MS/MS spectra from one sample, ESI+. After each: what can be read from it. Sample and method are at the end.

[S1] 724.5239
[93.070 : 10 [C7H9+] | 95.085 : 17 [C7H11+] | 97.065 : 11 [C6H9O+] | 109.101 : 16 [C8H13+] | 120.966 : 71 | 121.101 : 19 [C9H13+] | 135.116 : 15 [C10H15+] | 145.997 : 14 [C2H6NNaO3P+] | 146.981 : 24 [C2H5NaO4P+] | 164.008 : 100 [C2H8NNaO4P+] | 184.072 : 77 | 185.076 : 30 | 186.077 : 31 | 266.283 : 18 [C18H36N+] | 279.267 : 44 [C19H35O+] | 361.272 : 49 [C23H37O3+] | 364.259 : 17 | 386.241 : 11 [C18H38NNaO4P+] | 441.236 : 29 [C21H39NaO6P+] | 511.258 : 12 | 561.521 : 33 | 567.322 : 18 | 583.504 : 31 [C37H68NaO3+] | 599.554 : 33 | 600.558 : 37 | 623.384 : 13 | 681.480 : 90 [C37H71NaO7P+] | 724.529 : 11 [precursor]]
-> The ion is C39H76NNaO7P+. Likely class: Glycerophospholipids. Retention 3453 s.

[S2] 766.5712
[91.054 : 2 | 93.069 : 2 | 95.085 : 3 | 119.085 : 3 | 120.966 : 2 | 121.101 : 3 | 131.085 : 2 | 133.101 : 2 | 146.981 : 13 | 164.007 : 4 | 184.072 : 100 [C5H15NO4P+] | 185.076 : 5 | 186.077 : 5 | 203.178 : 4 | 269.226 : 2 | 279.266 : 2 | 280.299 : 2 | 308.330 : 4 | 361.272 : 29 [C23H37O3+] | 378.275 : 6 [C19H41NO4P+] | 389.303 : 31 [C25H41O3+] | 406.306 : 9 [C21H45NO4P+] | 561.521 : 4 [C37H69O3+] | 583.503 : 4 | 603.532 : 3 | 625.514 : 10 | 707.495 : 24 [C41H72O7P+] | 766.570 : 6 [precursor]]
-> The ion is C44H81NO7P+. Likely class: Glycerophospholipids. Retention 3467 s.

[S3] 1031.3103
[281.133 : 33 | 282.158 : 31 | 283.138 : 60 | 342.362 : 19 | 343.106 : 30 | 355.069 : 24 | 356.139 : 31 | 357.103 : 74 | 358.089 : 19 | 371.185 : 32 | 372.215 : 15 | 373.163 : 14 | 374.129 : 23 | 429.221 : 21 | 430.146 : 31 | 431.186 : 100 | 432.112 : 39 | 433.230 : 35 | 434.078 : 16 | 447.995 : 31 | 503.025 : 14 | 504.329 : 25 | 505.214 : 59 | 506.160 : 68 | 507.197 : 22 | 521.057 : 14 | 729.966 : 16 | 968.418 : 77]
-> Unknown. Retention 3257 s.

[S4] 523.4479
[95.085 : 1 | 107.085 : 2 | 109.101 : 3 | 119.085 : 2 | 121.100 : 1 | 123.116 : 4 | 133.100 : 1 | 143.085 : 1 | 145.100 : 2 | 157.100 : 3 | 159.116 : 3 | 169.100 : 3 | 171.116 : 4 [C13H15+] | 173.131 : 3 | 175.147 : 2 | 183.116 : 5 [C14H15+] | 185.131 : 6 [C14H17+] | 197.131 : 10 [C15H17+] | 199.147 : 2 | 211.147 : 13 [C16H19+] | 225.162 : 3 | 267.209 : 100 [C20H27+] | 523.446 : 1 [precursor]]
-> The ion is C36H59O2+. Retention 3401 s.

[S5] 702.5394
[95.085 : 5 [C7H11+] | 97.101 : 3 | 109.101 : 3 | 111.116 : 1 | 121.101 : 2 | 123.116 : 1 | 135.116 : 3 | 149.131 : 1 | 184.072 : 2 | 247.240 : 2 | 257.247 : 2 | 265.251 : 4 | 266.283 : 9 [C18H36N+] | 284.294 : 1 | 292.298 : 3 | 313.272 : 32 [C19H37O3+] | 339.288 : 100 [C21H39O3+] | 364.259 : 16 [C18H39NO4P+] | 390.275 : 5 [C20H41NO4P+]]
-> The ion is C39H77NO7P+. Retention 3333 s.

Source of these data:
Species: Mus musculus
Instrument: LTQ Orbitrap Velos Pro
Study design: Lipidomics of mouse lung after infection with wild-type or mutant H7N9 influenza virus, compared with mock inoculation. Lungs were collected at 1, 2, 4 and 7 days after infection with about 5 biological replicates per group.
Sample: method: lipidomics LC-MS/MS positive mode, LTQ Orbitrap Velos Pro; time: 1 days; material: lung
Project: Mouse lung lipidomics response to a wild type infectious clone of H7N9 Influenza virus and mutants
